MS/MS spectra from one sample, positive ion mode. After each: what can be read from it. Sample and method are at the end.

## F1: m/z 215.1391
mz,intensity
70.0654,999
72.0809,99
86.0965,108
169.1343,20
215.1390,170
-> Putatively H-Pro-Val-OH (C10H18N2O3, [M+H]+): CC(C)C(NC(=O)C1CCCN1)C(=O)O. Belongs to Organic acids and derivatives > Carboxylic acids and derivatives. Retention 2.6 min.
Fragment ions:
- 70.0654: C4H8N+ pyrrolinium (proline/pyrrolidine immonium)
- 72.0809: C4H10N+ valine immonium
- 86.0965: C5H12N+ loss of C5H7NO3
- 169.1343: C9H17N2O+ loss of CH2O2
- 215.1390: precursor

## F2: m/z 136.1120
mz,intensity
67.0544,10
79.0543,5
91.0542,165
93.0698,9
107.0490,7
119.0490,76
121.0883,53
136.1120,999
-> Composition C9H14N+; not identified further. Estimated probability 1.00. Retention 2.6 min.
Fragment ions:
- 67.0544: C5H7+ loss of C4H7N
- 91.0542: C7H7+ loss of C2H7N
- 93.0698: C7H9+ loss of C2H5N
- 121.0883: C8H11N+•
- 136.1120: precursor

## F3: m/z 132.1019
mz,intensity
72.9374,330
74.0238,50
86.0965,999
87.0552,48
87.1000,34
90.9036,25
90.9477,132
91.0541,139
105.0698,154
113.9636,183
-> C6H14NO2+; most likely C6H13NO2 as [M+H]+. No structure assigned. Class: Carboxylic acids and derivatives. Estimated probability 0.95. Retention 2.7 min.
Possible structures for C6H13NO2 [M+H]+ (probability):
- Isoleucine, CCC(C)C(N)C(=O)O: 49%
- Leucine, CC(C)CC(N)C(=O)O: 6%
- something else: 45%
Fragment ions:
- 74.0238: C2H4NO2+ loss of C4H10
- 86.0965: C5H12N+ loss of CH2O2

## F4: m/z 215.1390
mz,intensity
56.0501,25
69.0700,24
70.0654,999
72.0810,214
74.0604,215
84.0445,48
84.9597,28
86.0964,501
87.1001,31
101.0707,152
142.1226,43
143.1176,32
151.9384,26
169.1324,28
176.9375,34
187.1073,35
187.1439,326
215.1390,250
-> C10H19N2O3+; most likely C10H18N2O3 as [M+H]+. No structure assigned. Class: Carboxylic acids and derivatives. Estimated probability 0.92. Retention 2.7 min.
Fragment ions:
- 70.0654: C4H8N+ loss of C6H11NO3
- 72.0810: C4H10N+ loss of C6H9NO3
- 74.0604: C3H8NO+ loss of C7H11NO2
- 84.0445: C4H6NO+ loss of C6H13NO2
- 86.0964: C5H12N+ loss of C5H7NO3
- 101.0707: C4H9N2O+ loss of C6H10O2
- 142.1226: C8H16NO+ loss of C2H3NO2
- 187.1439: C9H19N2O2+ loss of CO
- 215.1390: precursor

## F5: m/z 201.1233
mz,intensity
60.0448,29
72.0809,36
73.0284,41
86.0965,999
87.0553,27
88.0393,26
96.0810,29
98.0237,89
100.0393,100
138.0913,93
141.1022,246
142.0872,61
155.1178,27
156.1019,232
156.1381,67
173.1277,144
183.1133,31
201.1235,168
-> Composition C9H17N2O3+; not identified further. Estimated probability 0.98. Retention 2.8 min.
Fragment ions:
- 73.0284: C3H5O2+ loss of C6H12N2O
- 86.0965: C5H12N+ loss of C4H5NO3
- 98.0237: C4H4NO2+ loss of C5H13NO
- 100.0393: C4H6NO2+ loss of C5H11NO
- 138.0913: C8H12NO+ loss of CH5NO2
- 141.1022: C7H13N2O+ loss of C2H4O2
- 156.1019: C8H14NO2+ loss of CH3NO
- 173.1277: C8H17N2O2+ loss of CO
- 201.1235: precursor

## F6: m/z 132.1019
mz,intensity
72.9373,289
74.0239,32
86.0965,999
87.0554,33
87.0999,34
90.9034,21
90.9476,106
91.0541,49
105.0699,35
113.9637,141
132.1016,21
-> Composition C6H14NO2+; not identified further. Class: Carboxylic acids and derivatives. May be an in-source fragment. Estimated probability 1.00. Retention 2.9 min.
Fragment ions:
- 86.0965: C5H12N+ loss of CH2O2
- 132.1016: precursor

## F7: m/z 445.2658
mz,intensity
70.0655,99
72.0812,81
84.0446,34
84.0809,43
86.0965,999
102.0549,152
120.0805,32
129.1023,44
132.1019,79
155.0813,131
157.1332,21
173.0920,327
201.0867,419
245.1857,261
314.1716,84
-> C20H37N4O7+; most likely C20H36N4O7 as [M+H]+. No structure assigned. Class: Polypeptides. Estimated probability 1.00. Retention 2.9 min.
Fragment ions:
- 70.0655: C4H8N+
- 72.0812: C4H10N+
- 84.0809: C5H10N+
- 86.0965: C5H12N+
- 102.0549: C4H8NO2+
- 129.1023: C6H13N2O+
- 132.1019: C6H14NO2+
- 155.0813: C7H11N2O2+
- 173.0920: C7H13N2O3+
- 201.0867: C8H13N2O4+
- 245.1857: C12H25N2O3+
- 314.1716: C14H24N3O5+ loss of C6H13NO2

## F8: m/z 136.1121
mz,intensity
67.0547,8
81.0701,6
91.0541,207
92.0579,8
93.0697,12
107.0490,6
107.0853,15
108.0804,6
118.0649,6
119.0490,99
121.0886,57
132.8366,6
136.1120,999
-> Composition C9H14N+; not identified further. Estimated probability 1.00. Retention 2.9 min.
Fragment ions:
- 91.0541: C7H7+ loss of C2H7N
- 93.0697: C7H9+ loss of C2H5N
- 107.0853: C8H11+ loss of CH3N
- 121.0886: C8H11N+•
- 136.1120: precursor

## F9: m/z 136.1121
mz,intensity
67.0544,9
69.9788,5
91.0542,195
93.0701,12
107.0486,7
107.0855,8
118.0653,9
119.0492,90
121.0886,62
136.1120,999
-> Composition C9H14N+; not identified further. Estimated probability 1.00. Retention 3.1 min.
Fragment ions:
- 67.0544: C5H7+ loss of C4H7N
- 91.0542: C7H7+ loss of C2H7N
- 93.0701: C7H9+ loss of C2H5N
- 121.0886: C8H11N+•
- 136.1120: precursor

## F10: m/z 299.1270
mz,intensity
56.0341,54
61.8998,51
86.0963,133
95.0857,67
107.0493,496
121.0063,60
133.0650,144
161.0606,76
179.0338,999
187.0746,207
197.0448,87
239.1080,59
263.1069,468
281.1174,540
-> Ion C18H19O4+; neutral C18H18O4, RDBE 10; structure open. Retention 3.3 min.
Fragment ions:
- 95.0857: C7H11+
- 107.0493: C7H7O+ loss of C11H12O3
- 133.0650: C9H9O+ loss of C9H10O3
- 161.0606: C10H9O2+ loss of C8H10O2
- 179.0338: C9H7O4+ loss of C9H12
- 187.0746: C12H11O2+ loss of C6H8O2
- 263.1069: C18H15O2+ loss of 2 H2O
- 281.1174: C18H17O3+ loss of H2O

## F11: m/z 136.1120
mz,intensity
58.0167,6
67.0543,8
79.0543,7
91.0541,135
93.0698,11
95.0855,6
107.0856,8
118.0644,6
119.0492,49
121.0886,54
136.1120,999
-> Composition C9H14N+; not identified further. Estimated probability 1.00. Retention 3.3 min.
Fragment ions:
- 67.0543: C5H7+ loss of C4H7N
- 79.0543: C6H7+ loss of C3H7N
- 91.0541: C7H7+ loss of C2H7N
- 93.0698: C7H9+ loss of C2H5N
- 95.0855: C7H11+ loss of C2H3N
- 107.0856: C8H11+ loss of CH3N
- 121.0886: C8H11N+•
- 136.1120: precursor

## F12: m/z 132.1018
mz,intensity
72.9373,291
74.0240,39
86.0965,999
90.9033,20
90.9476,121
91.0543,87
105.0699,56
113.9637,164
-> C6H14NO2+; most likely C6H13NO2 as [M+H]+. No structure assigned. Class: Carboxylic acids and derivatives. Estimated probability 0.96. Retention 3.4 min.
Possible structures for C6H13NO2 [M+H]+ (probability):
- Isoleucine, CCC(C)C(N)C(=O)O: 50%
- Leucine, CC(C)CC(N)C(=O)O: 6%
- something else: 44%
Fragment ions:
- 86.0965: C5H12N+ loss of CH2O2

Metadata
Sample origin: Rattus
Acquired on: Q Exactive
Study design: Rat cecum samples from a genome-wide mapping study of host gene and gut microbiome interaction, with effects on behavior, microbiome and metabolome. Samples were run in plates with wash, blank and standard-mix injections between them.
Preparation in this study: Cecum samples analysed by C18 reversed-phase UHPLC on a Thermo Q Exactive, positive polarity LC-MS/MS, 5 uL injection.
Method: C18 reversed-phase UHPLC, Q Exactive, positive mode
Material: cecum
Project: SEED - Rat Cecum
